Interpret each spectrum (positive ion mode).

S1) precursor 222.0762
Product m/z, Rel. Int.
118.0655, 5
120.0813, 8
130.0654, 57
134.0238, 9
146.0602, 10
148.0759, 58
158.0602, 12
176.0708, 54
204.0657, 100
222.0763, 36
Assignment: Level 3: related to the [M+H]+ ion of 5-Hydroxy-2-methyl-1H-indole-3-carboxylic acid, Cc1[nH]c2ccc(O)cc2c1C(=O)O, with +CH2O (+30.0106 Da). Ion C11H12NO4+, neutral C11H11NO4. The formula is firmer than the structure. Collision energy 27.5.
Peaks: 118.0655 = C8H8N+ (C3H4O4 lost); 120.0813 = C8H10N+ (C3H2O4 lost); 130.0654 = C9H8N+ (C2H4O4 lost); 146.0602 = C9H8NO+ (C2H4O3 lost); 148.0759 = C9H10NO+ (C2H2O3 lost); 176.0708 = C10H10NO2+ (CH2O2 lost); 204.0657 = C11H10NO3+ (H2O lost); 222.0763 = C11H12NO4+ (precursor)

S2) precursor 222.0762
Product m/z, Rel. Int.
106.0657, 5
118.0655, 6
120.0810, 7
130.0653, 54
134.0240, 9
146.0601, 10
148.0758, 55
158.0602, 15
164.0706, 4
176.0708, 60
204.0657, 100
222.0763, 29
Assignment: C11H12NO4+; most likely C11H11NO4 as [M+H]+. No structure assigned. Confidence 0.97. Collision energy 27.5.
Peaks: 106.0657 = C7H8N+ (C4H4O4 lost); 118.0655 = C8H8N+ (C3H4O4 lost); 120.0810 = C8H10N+ (C3H2O4 lost); 130.0653 = C9H8N+ (C2H4O4 lost); 134.0240 = C7H4NO2+ (C4H8O2 lost); 146.0601 = C9H8NO+ (C2H4O3 lost); 148.0758 = C9H10NO+ (C2H2O3 lost); 158.0602 = C10H8NO+ (CH2O2 + H2O lost); 164.0706 = C9H10NO2+ (C2H2O2 lost); 176.0708 = C10H10NO2+ (CH2O2 lost); 204.0657 = C11H10NO3+ (H2O lost); 222.0763 = C11H12NO4+ (precursor)

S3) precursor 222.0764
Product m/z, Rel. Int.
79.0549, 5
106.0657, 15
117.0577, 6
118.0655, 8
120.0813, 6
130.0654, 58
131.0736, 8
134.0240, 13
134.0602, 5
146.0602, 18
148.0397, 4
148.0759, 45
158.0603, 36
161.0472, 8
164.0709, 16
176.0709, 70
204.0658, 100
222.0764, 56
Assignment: C11H12NO4+; most likely C11H11NO4 as [M+H]+. No structure assigned. Confidence 0.96. Collision energy 27.5.
Peaks: 79.0549 = C6H7+ (C5H5NO4 lost); 106.0657 = C7H8N+ (C4H4O4 lost); 118.0655 = C8H8N+ (C3H4O4 lost); 120.0813 = C8H10N+ (C3H2O4 lost); 130.0654 = C9H8N+ (C2H4O4 lost); 134.0240 = C7H4NO2+ (C4H8O2 lost); 134.0602 = C8H8NO+ (C3H4O3 lost); 146.0602 = C9H8NO+ (C2H4O3 lost); 148.0397 = C8H6NO2+ (C3H6O2 lost); 148.0759 = C9H10NO+ (C2H2O3 lost); 158.0603 = C10H8NO+ (CH2O2 + H2O lost); 164.0709 = C9H10NO2+ (C2H2O2 lost); 176.0709 = C10H10NO2+ (CH2O2 lost); 204.0658 = C11H10NO3+ (H2O lost); 222.0764 = C11H12NO4+ (precursor)

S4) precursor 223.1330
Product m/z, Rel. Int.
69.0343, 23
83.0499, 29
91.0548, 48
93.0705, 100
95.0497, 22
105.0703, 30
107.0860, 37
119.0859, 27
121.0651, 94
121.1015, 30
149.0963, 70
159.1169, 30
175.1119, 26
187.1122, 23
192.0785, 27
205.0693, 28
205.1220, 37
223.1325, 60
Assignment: The ion is C13H19O3+. Confidence 1.00. Collision energy 27.5.
Peaks: 69.0343 = C4H5O+ (C9H14O2 lost); 83.0499 = C5H7O+ (C8H12O2 lost); 91.0548 = C7H7+ (C6H12O3 lost); 93.0705 = C7H9+ (C6H10O3 lost); 95.0497 = C6H7O+ (C7H12O2 lost); 105.0703 = C8H9+ (C5H10O3 lost); 107.0860 = C8H11+ (C5H8O3 lost); 119.0859 = C9H11+ (C4H8O3 lost); 121.0651 = C8H9O+ (C5H10O2 lost); 121.1015 = C9H13+ (C4H6O3 lost); 149.0963 = C10H13O+ (C3H6O2 lost); 159.1169 = C12H15+ (CH2O2 + H2O lost); 175.1119 = C12H15O+ (CH4O2 lost); 187.1122 = C13H15O+ (2 H2O lost); 205.1220 = C13H17O2+ (H2O lost); 223.1325 = C13H19O3+ (precursor)

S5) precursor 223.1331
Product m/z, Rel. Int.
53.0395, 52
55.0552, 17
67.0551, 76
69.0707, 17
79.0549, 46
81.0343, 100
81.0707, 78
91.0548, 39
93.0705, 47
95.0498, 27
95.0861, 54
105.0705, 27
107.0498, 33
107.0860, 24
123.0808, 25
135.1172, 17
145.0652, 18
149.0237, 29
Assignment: The ion is C13H19O3+. Confidence 1.00. Collision energy 27.5.
Peaks: 53.0395 = C4H5+ (C9H14O3 lost); 55.0552 = C4H7+ (C9H12O3 lost); 67.0551 = C5H7+ (C8H12O3 lost); 69.0707 = C5H9+ (C8H10O3 lost); 79.0549 = C6H7+ (C7H12O3 lost); 81.0343 = C5H5O+ (C8H14O2 lost); 81.0707 = C6H9+ (C7H10O3 lost); 91.0548 = C7H7+ (C6H12O3 lost); 93.0705 = C7H9+ (C6H10O3 lost); 95.0498 = C6H7O+ (C7H12O2 lost); 95.0861 = C7H11+ (C6H8O3 lost); 105.0705 = C8H9+ (C5H10O3 lost); 107.0498 = C7H7O+ (C6H12O2 lost); 107.0860 = C8H11+ (C5H8O3 lost); 123.0808 = C8H11O+ (C5H8O2 lost); 135.1172 = C10H15+ (C3H4O3 lost); 145.0652 = C10H9O+ (C3H10O2 lost)

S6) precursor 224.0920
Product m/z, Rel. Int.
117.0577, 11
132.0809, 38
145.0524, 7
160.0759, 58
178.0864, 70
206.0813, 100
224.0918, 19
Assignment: C11H14NO4+; most likely C11H13NO4 as [M+H]+. No structure assigned. Confidence 0.96. Collision energy 27.5.
Peaks: 117.0577 = C8H7N+•; 132.0809 = C9H10N+ (C2H4O4 lost); 160.0759 = C10H10NO+ (CH2O2 + H2O lost); 178.0864 = C10H12NO2+ (CH2O2 lost); 206.0813 = C11H12NO3+ (H2O lost); 224.0918 = C11H14NO4+ (precursor)

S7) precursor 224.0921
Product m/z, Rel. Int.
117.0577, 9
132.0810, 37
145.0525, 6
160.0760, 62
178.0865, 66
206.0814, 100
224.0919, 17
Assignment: C11H14NO4+; most likely C11H13NO4 as [M+H]+. No structure assigned. Class: Pyridines and derivatives. Confidence 0.97. Collision energy 27.5.
Peaks: 132.0810 = C9H10N+ (C2H4O4 lost); 160.0760 = C10H10NO+ (CH2O2 + H2O lost); 178.0865 = C10H12NO2+ (CH2O2 lost); 206.0814 = C11H12NO3+ (H2O lost); 224.0919 = C11H14NO4+ (precursor)

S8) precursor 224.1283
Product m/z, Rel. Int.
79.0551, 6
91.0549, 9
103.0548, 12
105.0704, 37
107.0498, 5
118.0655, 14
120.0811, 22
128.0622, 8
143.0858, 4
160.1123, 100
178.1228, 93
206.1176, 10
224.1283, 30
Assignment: The ion is C12H18NO3+. Confidence 1.00. Collision energy 27.5.
Peaks: 79.0551 = C6H7+ (C6H11NO3 lost); 91.0549 = C7H7+ (C5H11NO3 lost); 103.0548 = C8H7+ (C4H11NO3 lost); 105.0704 = C8H9+ (C4H9NO3 lost); 107.0498 = C7H7O+ (C5H11NO2 lost); 118.0655 = C8H8N+ (C4H10O3 lost); 120.0811 = C8H10N+ (C4H8O3 lost); 143.0858 = C11H11+ (CH7NO3 lost); 160.1123 = C11H14N+ (CH2O2 + H2O lost); 178.1228 = C11H16NO+ (CH2O2 lost); 206.1176 = C12H16NO2+ (H2O lost); 224.1283 = C12H18NO3+ (precursor)

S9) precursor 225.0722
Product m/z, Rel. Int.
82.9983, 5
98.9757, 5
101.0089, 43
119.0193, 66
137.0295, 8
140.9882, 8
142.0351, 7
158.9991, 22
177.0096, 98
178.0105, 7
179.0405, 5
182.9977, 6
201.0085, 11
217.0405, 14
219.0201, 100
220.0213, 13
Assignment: No confident match or formula. Collision energy 27.5.

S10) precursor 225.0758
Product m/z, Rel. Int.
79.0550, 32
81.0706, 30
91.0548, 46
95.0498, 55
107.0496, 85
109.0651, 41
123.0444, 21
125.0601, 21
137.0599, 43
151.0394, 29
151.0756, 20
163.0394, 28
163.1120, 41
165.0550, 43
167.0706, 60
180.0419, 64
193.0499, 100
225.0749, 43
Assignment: The ion is C11H13O5+. Confidence 1.00. Collision energy 27.5.
Peaks: 79.0550 = C6H7+ (C5H6O5 lost); 81.0706 = C6H9+ (C5H4O5 lost); 91.0548 = C7H7+ (C4H6O5 lost); 95.0498 = C6H7O+ (C5H6O4 lost); 107.0496 = C7H7O+ (C4H6O4 lost); 109.0651 = C7H9O+ (C4H4O4 lost); 123.0444 = C7H7O2+ (C4H6O3 lost); 125.0601 = C7H9O2+ (C4H4O3 lost); 137.0599 = C8H9O2+ (C3H4O3 lost); 151.0394 = C8H7O3+ (C3H6O2 lost); 151.0756 = C9H11O2+ (C2H2O3 lost); 163.0394 = C9H7O3+ (C2H6O2 lost); 165.0550 = C9H9O3+ (C2H4O2 lost); 167.0706 = C9H11O3+ (C2H2O2 lost); 180.0419 = C9H8O4+•; 193.0499 = C10H9O4+ (CH4O lost); 225.0749 = C11H13O5+ (precursor)

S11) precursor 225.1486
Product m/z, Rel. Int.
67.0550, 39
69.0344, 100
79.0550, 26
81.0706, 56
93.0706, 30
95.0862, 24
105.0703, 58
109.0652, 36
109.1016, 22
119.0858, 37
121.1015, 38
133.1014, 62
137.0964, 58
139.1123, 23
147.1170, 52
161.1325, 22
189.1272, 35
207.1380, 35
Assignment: C13H21O3+; most likely C13H20O3 as [M+H]+. No structure assigned. Confidence 0.93. Collision energy 27.5.
Peaks: 67.0550 = C5H7+ (C8H14O3 lost); 69.0344 = C4H5O+ (C9H16O2 lost); 79.0550 = C6H7+ (C7H14O3 lost); 81.0706 = C6H9+ (C7H12O3 lost); 93.0706 = C7H9+ (C6H12O3 lost); 95.0862 = C7H11+ (C6H10O3 lost); 105.0703 = C8H9+ (C5H12O3 lost); 109.0652 = C7H9O+ (C6H12O2 lost); 109.1016 = C8H13+ (C5H8O3 lost); 119.0858 = C9H11+ (C4H10O3 lost); 121.1015 = C9H13+ (C4H8O3 lost); 133.1014 = C10H13+ (C3H8O3 lost); 137.0964 = C9H13O+ (C4H8O2 lost); 139.1123 = C9H15O+ (C4H6O2 lost); 147.1170 = C11H15+ (C2H6O3 lost); 161.1325 = C12H17+ (CH2O2 + H2O lost); 189.1272 = C13H17O+ (2 H2O lost); 207.1380 = C13H19O2+ (H2O lost)

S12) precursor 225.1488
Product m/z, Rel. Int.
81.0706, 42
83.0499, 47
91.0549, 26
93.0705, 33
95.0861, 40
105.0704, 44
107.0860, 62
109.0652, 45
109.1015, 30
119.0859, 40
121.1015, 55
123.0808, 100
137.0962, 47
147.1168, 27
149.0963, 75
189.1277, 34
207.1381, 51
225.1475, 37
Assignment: C13H21O3+; most likely C13H20O3 as [M+H]+. No structure assigned. Confidence 0.82. Collision energy 27.5.
Peaks: 81.0706 = C6H9+ (C7H12O3 lost); 83.0499 = C5H7O+ (C8H14O2 lost); 91.0549 = C7H7+ (C6H14O3 lost); 93.0705 = C7H9+ (C6H12O3 lost); 95.0861 = C7H11+ (C6H10O3 lost); 105.0704 = C8H9+ (C5H12O3 lost); 107.0860 = C8H11+ (C5H10O3 lost); 109.0652 = C7H9O+ (C6H12O2 lost); 109.1015 = C8H13+ (C5H8O3 lost); 119.0859 = C9H11+ (C4H10O3 lost); 121.1015 = C9H13+ (C4H8O3 lost); 123.0808 = C8H11O+ (C5H10O2 lost); 137.0962 = C9H13O+ (C4H8O2 lost); 147.1168 = C11H15+ (C2H6O3 lost); 149.0963 = C10H13O+ (C3H8O2 lost); 189.1277 = C13H17O+ (2 H2O lost); 207.1381 = C13H19O2+ (H2O lost); 225.1475 = C13H21O3+ (precursor)

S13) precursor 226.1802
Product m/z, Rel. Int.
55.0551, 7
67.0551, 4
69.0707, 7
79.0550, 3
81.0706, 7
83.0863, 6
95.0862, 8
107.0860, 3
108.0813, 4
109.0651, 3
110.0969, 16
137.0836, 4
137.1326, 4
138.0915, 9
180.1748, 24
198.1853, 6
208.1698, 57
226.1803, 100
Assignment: C13H24NO2+; most likely C13H23NO2 as [M+H]+. No structure assigned. Confidence 0.83. Collision energy 27.5.
Peaks: 55.0551 = C4H7+ (C9H17NO2 lost); 67.0551 = C5H7+ (C8H17NO2 lost); 69.0707 = C5H9+ (C8H15NO2 lost); 79.0550 = C6H7+ (C7H17NO2 lost); 81.0706 = C6H9+ (C7H15NO2 lost); 83.0863 = C6H11+ (C7H13NO2 lost); 95.0862 = C7H11+ (C6H13NO2 lost); 107.0860 = C8H11+ (C5H13NO2 lost); 108.0813 = C7H10N+ (C6H14O2 lost); 109.0651 = C7H9O+ (C6H15NO lost); 110.0969 = C7H12N+ (C6H12O2 lost); 137.1326 = C10H17+ (C3H7NO2 lost); 138.0915 = C8H12NO+ (C5H12O lost); 180.1748 = C12H22N+ (CH2O2 lost); 198.1853 = C12H24NO+ (CO lost); 208.1698 = C13H22NO+ (H2O lost); 226.1803 = C13H24NO2+ (precursor)

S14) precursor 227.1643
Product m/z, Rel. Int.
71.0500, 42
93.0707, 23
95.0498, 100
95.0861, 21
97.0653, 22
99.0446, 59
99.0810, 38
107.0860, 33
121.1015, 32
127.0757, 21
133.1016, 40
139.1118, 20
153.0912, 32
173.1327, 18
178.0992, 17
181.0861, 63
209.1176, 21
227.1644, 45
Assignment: C13H23O3+; most likely C13H22O3 as [M+H]+. No structure assigned. Confidence 0.91. Collision energy 27.5.
Peaks: 71.0500 = C4H7O+ (C9H16O2 lost); 93.0707 = C7H9+ (C6H14O3 lost); 95.0498 = C6H7O+ (C7H16O2 lost); 95.0861 = C7H11+ (C6H12O3 lost); 97.0653 = C6H9O+ (C7H14O2 lost); 99.0446 = C5H7O2+ (C8H16O lost); 99.0810 = C6H11O+ (C7H12O2 lost); 107.0860 = C8H11+ (C5H12O3 lost); 121.1015 = C9H13+ (C4H10O3 lost); 127.0757 = C7H11O2+ (C6H12O lost); 133.1016 = C10H13+ (C3H10O3 lost); 139.1118 = C9H15O+ (C4H8O2 lost); 153.0912 = C9H13O2+ (C4H10O lost); 173.1327 = C13H17+ (3 H2O lost); 227.1644 = C13H23O3+ (precursor)

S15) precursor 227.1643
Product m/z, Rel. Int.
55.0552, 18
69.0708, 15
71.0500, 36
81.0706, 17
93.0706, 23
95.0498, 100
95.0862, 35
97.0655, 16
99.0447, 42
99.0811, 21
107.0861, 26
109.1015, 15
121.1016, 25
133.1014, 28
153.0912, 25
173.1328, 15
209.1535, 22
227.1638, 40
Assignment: C13H23O3+; most likely C13H22O3 as [M+H]+. No structure assigned. Confidence 0.93. Collision energy 27.5.
Peaks: 55.0552 = C4H7+ (C9H16O3 lost); 69.0708 = C5H9+ (C8H14O3 lost); 71.0500 = C4H7O+ (C9H16O2 lost); 81.0706 = C6H9+ (C7H14O3 lost); 93.0706 = C7H9+ (C6H14O3 lost); 95.0498 = C6H7O+ (C7H16O2 lost); 95.0862 = C7H11+ (C6H12O3 lost); 97.0655 = C6H9O+ (C7H14O2 lost); 99.0447 = C5H7O2+ (C8H16O lost); 99.0811 = C6H11O+ (C7H12O2 lost); 107.0861 = C8H11+ (C5H12O3 lost); 109.1015 = C8H13+ (C5H10O3 lost); 121.1016 = C9H13+ (C4H10O3 lost); 133.1014 = C10H13+ (C3H10O3 lost); 153.0912 = C9H13O2+ (C4H10O lost); 173.1328 = C13H17+ (3 H2O lost); 209.1535 = C13H21O2+ (H2O lost); 227.1638 = C13H23O3+ (precursor)

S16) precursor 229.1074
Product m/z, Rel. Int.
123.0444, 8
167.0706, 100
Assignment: C11H17O5+; most likely C11H16O5 as [M+H]+. No structure assigned. Confidence 0.91. Collision energy 27.5.
Chance of each structure for C11H16O5 [M+H]+: 0.45 3-(4-hydroxy-3,5-dimethoxyphenyl)propane-1,2-diol, COc1cc(CC(O)CO)cc(OC)c1O; 0.04 chlamydospordiol, COc1cc(=O)oc(C(C)C(C)O)c1CO; 0.51 none of these
Peaks: 123.0444 = C7H7O2+ (C4H10O3 lost); 167.0706 = C9H11O3+ (C2H6O2 lost)

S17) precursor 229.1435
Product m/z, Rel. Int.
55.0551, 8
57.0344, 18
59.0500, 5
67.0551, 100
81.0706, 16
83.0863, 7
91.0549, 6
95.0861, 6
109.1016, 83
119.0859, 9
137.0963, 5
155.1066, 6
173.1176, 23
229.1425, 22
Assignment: C12H21O4+; most likely C12H20O4 as [M+H]+. No structure assigned. Confidence 0.95. Collision energy 27.5.
Peaks: 55.0551 = C4H7+ (C8H14O4 lost); 57.0344 = C3H5O+ (C9H16O3 lost); 59.0500 = C3H7O+ (C9H14O3 lost); 67.0551 = C5H7+ (C7H14O4 lost); 81.0706 = C6H9+ (C6H12O4 lost); 83.0863 = C6H11+ (C6H10O4 lost); 91.0549 = C7H7+ (C5H14O4 lost); 95.0861 = C7H11+ (C5H10O4 lost); 109.1016 = C8H13+ (C4H8O4 lost); 119.0859 = C9H11+ (C3H10O4 lost); 137.0963 = C9H13O+ (C3H8O3 lost); 155.1066 = C9H15O2+ (C3H6O2 lost); 173.1176 = C9H17O3+ (C3H4O lost); 229.1425 = C12H21O4+ (precursor)

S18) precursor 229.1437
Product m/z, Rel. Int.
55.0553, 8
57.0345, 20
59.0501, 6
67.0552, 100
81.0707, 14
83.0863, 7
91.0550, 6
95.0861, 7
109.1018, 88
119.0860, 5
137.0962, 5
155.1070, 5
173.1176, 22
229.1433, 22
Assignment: C12H21O4+; most likely C12H20O4 as [M+H]+. No structure assigned. Confidence 0.95. Collision energy 27.5.
Peaks: 55.0553 = C4H7+ (C8H14O4 lost); 57.0345 = C3H5O+ (C9H16O3 lost); 59.0501 = C3H7O+ (C9H14O3 lost); 67.0552 = C5H7+ (C7H14O4 lost); 81.0707 = C6H9+ (C6H12O4 lost); 83.0863 = C6H11+ (C6H10O4 lost); 91.0550 = C7H7+ (C5H14O4 lost); 95.0861 = C7H11+ (C5H10O4 lost); 109.1018 = C8H13+ (C4H8O4 lost); 119.0860 = C9H11+ (C3H10O4 lost); 137.0962 = C9H13O+ (C3H8O3 lost); 155.1070 = C9H15O2+ (C3H6O2 lost); 173.1176 = C9H17O3+ (C3H4O lost); 229.1433 = C12H21O4+ (precursor)

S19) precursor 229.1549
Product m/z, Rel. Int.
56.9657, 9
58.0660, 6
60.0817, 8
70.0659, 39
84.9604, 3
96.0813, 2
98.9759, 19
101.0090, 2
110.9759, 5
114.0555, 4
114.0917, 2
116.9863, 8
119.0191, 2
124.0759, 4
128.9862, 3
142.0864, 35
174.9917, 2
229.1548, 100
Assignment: The ion is C11H21N2O3+. Class: Carboxylic acids and derivatives. Confidence 1.00. Collision energy 27.5.
Chance of each structure for C11H20N2O3 [M]+: 0.30 Tmap, CC(C(=O)N1CCCC1C(=O)[O-])[N+](C)(C)C; 0.70 none of these
Peaks: 58.0660 = C3H8N+ (C8H13NO3 lost); 60.0817 = C3H10N+ (C8H11NO3 lost); 70.0659 = C4H8N+ (C7H13NO3 lost); 96.0813 = C6H10N+ (C5H11NO3 lost); 114.0555 = C5H8NO2+ (C6H13NO lost); 114.0917 = C6H12NO+ (C5H9NO2 lost); 124.0759 = C7H10NO+ (C4H11NO2 lost); 142.0864 = C7H12NO2+ (C4H9NO lost); 229.1548 = C11H21N2O3+ (precursor)

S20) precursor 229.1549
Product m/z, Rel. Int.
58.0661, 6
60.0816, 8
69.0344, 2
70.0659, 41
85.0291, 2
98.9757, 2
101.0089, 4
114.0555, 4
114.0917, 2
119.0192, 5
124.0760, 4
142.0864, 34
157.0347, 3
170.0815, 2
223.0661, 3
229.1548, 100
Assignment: The ion is C11H21N2O3+. Confidence 1.00. Collision energy 27.5.
Chance of each structure for C11H20N2O3 [M]+: 0.30 Tmap, CC(C(=O)N1CCCC1C(=O)[O-])[N+](C)(C)C; 0.70 none of these
Peaks: 58.0661 = C3H8N+ (C8H13NO3 lost); 60.0816 = C3H10N+ (C8H11NO3 lost); 69.0344 = C4H5O+ (C7H16N2O2 lost); 70.0659 = C4H8N+ (C7H13NO3 lost); 85.0291 = C4H5O2+ (C7H16N2O lost); 114.0555 = C5H8NO2+ (C6H13NO lost); 114.0917 = C6H12NO+ (C5H9NO2 lost); 124.0760 = C7H10NO+ (C4H11NO2 lost); 142.0864 = C7H12NO2+ (C4H9NO lost); 170.0815 = C8H12NO3+ (C3H9N lost); 229.1548 = C11H21N2O3+ (precursor)

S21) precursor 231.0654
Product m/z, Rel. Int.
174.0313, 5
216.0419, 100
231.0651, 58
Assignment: C13H11O4+; most likely C13H10O4 as [M+H]+. No structure assigned. Confidence 0.98. Collision energy 27.5.
Chance of each structure for C13H10O4 [M+H]+: 0.09 1-(4-methoxyfuro[2,3-f][1]benzofuran-8-yl)ethanone, COc1c2ccoc2c(C(C)=O)c2ccoc12; 0.08 Coriandrin, COc1c2ccoc2cc2cc(C)oc(=O)c12; 0.05 Visnagin, COc1c2ccoc2cc2oc(C)cc(=O)c12; 0.78 none of these
Peaks: 216.0419 = C12H8O4+•; 231.0651 = C13H11O4+ (precursor)

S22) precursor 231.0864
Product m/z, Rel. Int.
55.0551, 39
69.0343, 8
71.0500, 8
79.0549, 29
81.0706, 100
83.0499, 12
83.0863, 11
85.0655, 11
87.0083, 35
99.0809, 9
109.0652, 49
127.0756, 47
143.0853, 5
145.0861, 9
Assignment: The ion is C10H15O6+. Confidence 0.99. Collision energy 27.5.
Peaks: 55.0551 = C4H7+ (C6H8O6 lost); 69.0343 = C4H5O+ (C6H10O5 lost); 71.0500 = C4H7O+ (C6H8O5 lost); 79.0549 = C6H7+ (C4H8O6 lost); 81.0706 = C6H9+ (C4H6O6 lost); 83.0499 = C5H7O+ (C5H8O5 lost); 83.0863 = C6H11+ (C4H4O6 lost); 85.0655 = C5H9O+ (C5H6O5 lost); 87.0083 = C3H3O3+ (C7H12O3 lost); 99.0809 = C6H11O+ (C4H4O5 lost); 109.0652 = C7H9O+ (C3H6O5 lost); 127.0756 = C7H11O2+ (C3H4O4 lost); 145.0861 = C7H13O3+ (C3H2O3 lost)

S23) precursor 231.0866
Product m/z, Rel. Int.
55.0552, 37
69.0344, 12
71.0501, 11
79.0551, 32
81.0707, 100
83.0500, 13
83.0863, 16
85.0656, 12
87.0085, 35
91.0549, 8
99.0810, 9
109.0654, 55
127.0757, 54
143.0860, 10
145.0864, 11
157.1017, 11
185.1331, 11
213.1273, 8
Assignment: The ion is C10H15O6+. Confidence 0.99. Collision energy 27.5.
Peaks: 55.0552 = C4H7+ (C6H8O6 lost); 69.0344 = C4H5O+ (C6H10O5 lost); 71.0501 = C4H7O+ (C6H8O5 lost); 79.0551 = C6H7+ (C4H8O6 lost); 81.0707 = C6H9+ (C4H6O6 lost); 83.0500 = C5H7O+ (C5H8O5 lost); 83.0863 = C6H11+ (C4H4O6 lost); 85.0656 = C5H9O+ (C5H6O5 lost); 87.0085 = C3H3O3+ (C7H12O3 lost); 91.0549 = C7H7+ (C3H8O6 lost); 99.0810 = C6H11O+ (C4H4O5 lost); 109.0654 = C7H9O+ (C3H6O5 lost); 127.0757 = C7H11O2+ (C3H4O4 lost); 145.0864 = C7H13O3+ (C3H2O3 lost)

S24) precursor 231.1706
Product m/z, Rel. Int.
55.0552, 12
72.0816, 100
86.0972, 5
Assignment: C11H23N2O3+; most likely C11H22N2O3 as [M+H]+. No structure assigned. Confidence 1.00. Collision energy 27.5.
Chance of each structure for C11H22N2O3 [M+H]+: 0.08 Valylleucine, CC(C)CC(NC(=O)C(N)C(C)C)C(=O)O; 0.05 ValylIsoleucine, CCC(C)C(NC(=O)C(N)C(C)C)C(=O)O; 0.87 none of these
Peaks: 55.0552 = C4H7+ (C7H16N2O3 lost); 72.0816 = C4H10N+ (C7H13NO3 lost); 86.0972 = C5H12N+ (C6H11NO3 lost)

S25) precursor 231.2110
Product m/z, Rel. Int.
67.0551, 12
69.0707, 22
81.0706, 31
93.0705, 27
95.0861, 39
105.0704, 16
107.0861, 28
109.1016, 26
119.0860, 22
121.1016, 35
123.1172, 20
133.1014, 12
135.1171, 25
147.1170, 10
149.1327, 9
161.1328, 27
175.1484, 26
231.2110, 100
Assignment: The ion is C17H27+. Confidence 1.00. Collision energy 27.5.
Chance of each structure for C17H28O [M+H-H2O]+: 0.11 OC1(C2CCC3CCCCC3C2)C2CCCCC21; 0.05 8-(cyclohepten-1-yl)spiro[4.5]decan-8-ol, OC1(C2=CCCCCC2)CCC2(CCCC2)CC1; 0.04 di(cycloocten-1-yl)methanol, OC(C1=CCCCCCC1)C1=CCCCCCC1; 0.80 none of these
Peaks: 67.0551 = C5H7+ (C12H20 lost); 69.0707 = C5H9+ (C12H18 lost); 81.0706 = C6H9+ (C11H18 lost); 93.0705 = C7H9+ (C10H18 lost); 95.0861 = C7H11+ (C10H16 lost); 105.0704 = C8H9+ (C9H18 lost); 107.0861 = C8H11+ (C9H16 lost); 109.1016 = C8H13+ (C9H14 lost); 119.0860 = C9H11+ (C8H16 lost); 121.1016 = C9H13+ (C8H14 lost); 123.1172 = C9H15+ (C8H12 lost); 133.1014 = C10H13+ (C7H14 lost); 135.1171 = C10H15+ (C7H12 lost); 147.1170 = C11H15+ (C6H12 lost); 149.1327 = C11H17+ (C6H10 lost); 161.1328 = C12H17+ (C5H10 lost); 175.1484 = C13H19+ (C4H8 lost); 231.2110 = C17H27+ (precursor)

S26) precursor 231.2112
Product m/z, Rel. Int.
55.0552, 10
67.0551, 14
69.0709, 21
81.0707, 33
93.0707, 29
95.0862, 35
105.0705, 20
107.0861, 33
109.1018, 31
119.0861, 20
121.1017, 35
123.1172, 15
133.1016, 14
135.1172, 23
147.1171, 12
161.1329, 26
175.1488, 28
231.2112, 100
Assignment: The ion is C17H27+. Confidence 1.00. Collision energy 27.5.
Chance of each structure for C17H28O [M+H-H2O]+: 0.11 OC1(C2CCC3CCCCC3C2)C2CCCCC21; 0.05 8-(cyclohepten-1-yl)spiro[4.5]decan-8-ol, OC1(C2=CCCCCC2)CCC2(CCCC2)CC1; 0.04 di(cycloocten-1-yl)methanol, OC(C1=CCCCCCC1)C1=CCCCCCC1; 0.80 none of these
Peaks: 55.0552 = C4H7+ (C13H20 lost); 67.0551 = C5H7+ (C12H20 lost); 69.0709 = C5H9+ (C12H18 lost); 81.0707 = C6H9+ (C11H18 lost); 93.0707 = C7H9+ (C10H18 lost); 95.0862 = C7H11+ (C10H16 lost); 105.0705 = C8H9+ (C9H18 lost); 107.0861 = C8H11+ (C9H16 lost); 109.1018 = C8H13+ (C9H14 lost); 119.0861 = C9H11+ (C8H16 lost); 121.1017 = C9H13+ (C8H14 lost); 123.1172 = C9H15+ (C8H12 lost); 133.1016 = C10H13+ (C7H14 lost); 135.1172 = C10H15+ (C7H12 lost); 147.1171 = C11H15+ (C6H12 lost); 161.1329 = C12H17+ (C5H10 lost); 175.1488 = C13H19+ (C4H8 lost); 231.2112 = C17H27+ (precursor)

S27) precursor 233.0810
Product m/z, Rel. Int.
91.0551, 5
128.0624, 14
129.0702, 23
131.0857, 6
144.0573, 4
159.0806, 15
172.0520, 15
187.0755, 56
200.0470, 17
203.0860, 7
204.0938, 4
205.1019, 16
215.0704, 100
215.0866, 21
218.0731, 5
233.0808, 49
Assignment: C13H13O4+; most likely C13H12O4 as [M+H]+. No structure assigned. Confidence 0.91. Collision energy 27.5.
Chance of each structure for C13H12O4 [M+H]+: 0.26 Dihydrocoriandrin, COc1c2c(cc3occc13)CC(C)OC2=O; 0.74 none of these
Peaks: 91.0551 = C7H7+ (C6H6O4 lost); 128.0624 = C10H8+•; 129.0702 = C10H9+ (C3H4O4 lost); 131.0857 = C10H11+ (C3H2O4 lost); 159.0806 = C11H11O+ (C2H2O3 lost); 172.0520 = C11H8O2+•; 187.0755 = C12H11O2+ (CH2O2 lost); 200.0470 = C12H8O3+•; 215.0704 = C13H11O3+ (H2O lost); 233.0808 = C13H13O4+ (precursor)

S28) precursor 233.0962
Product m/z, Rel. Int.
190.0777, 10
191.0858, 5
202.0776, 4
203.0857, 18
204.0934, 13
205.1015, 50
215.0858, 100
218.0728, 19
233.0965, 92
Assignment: The ion is C17H13O+. Confidence 1.00. Collision energy 27.5.
Peaks: 190.0777 = C15H10+•; 191.0858 = C15H11+ (C2H2O lost); 203.0857 = C16H11+ (CH2O lost); 204.0934 = C16H12+•; 205.1015 = C16H13+ (CO lost); 215.0858 = C17H11+ (H2O lost); 218.0728 = C16H10O+•; 233.0965 = C17H13O+ (precursor)

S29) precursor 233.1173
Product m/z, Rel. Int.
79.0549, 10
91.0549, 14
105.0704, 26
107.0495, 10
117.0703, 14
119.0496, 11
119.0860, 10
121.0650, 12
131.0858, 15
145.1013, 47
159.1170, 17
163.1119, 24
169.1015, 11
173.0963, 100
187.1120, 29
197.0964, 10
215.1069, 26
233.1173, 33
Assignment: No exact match. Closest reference: Leucodin, CC1=C2C(=O)CC(C)=C2C2OC(=O)C(C)C2CC1 ([M+H]+ 247.1329), shifted by -14.0157 (-CH2). Ion C14H17O3+, neutral C14H16O3. Most simply one CH2 fewer (demethylated form or lower homolog), position undetermined. The scaffold is a hypothesis. Collision energy 27.5.
Peaks: 79.0549 = C6H7+ (C8H10O3 lost); 91.0549 = C7H7+ (C7H10O3 lost); 105.0704 = C8H9+ (C6H8O3 lost); 107.0495 = C7H7O+ (C7H10O2 lost); 117.0703 = C9H9+ (C5H8O3 lost); 119.0496 = C8H7O+ (C6H10O2 lost); 119.0860 = C9H11+ (C5H6O3 lost); 121.0650 = C8H9O+ (C6H8O2 lost); 131.0858 = C10H11+ (C4H6O3 lost); 145.1013 = C11H13+ (C3H4O3 lost); 159.1170 = C12H15+ (C2H2O3 lost); 163.1119 = C11H15O+ (C3H2O2 lost); 169.1015 = C13H13+ (CH2O2 + H2O lost); 173.0963 = C12H13O+ (C2H4O2 lost); 187.1120 = C13H15O+ (CH2O2 lost); 215.1069 = C14H15O2+ (H2O lost); 233.1173 = C14H17O3+ (precursor)

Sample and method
Source given for the study: Euonymus alatus
MS platform: Q Exactive
Data set: Reference metabolome of Euonymus alatus, several tissues, redundant spectra removed
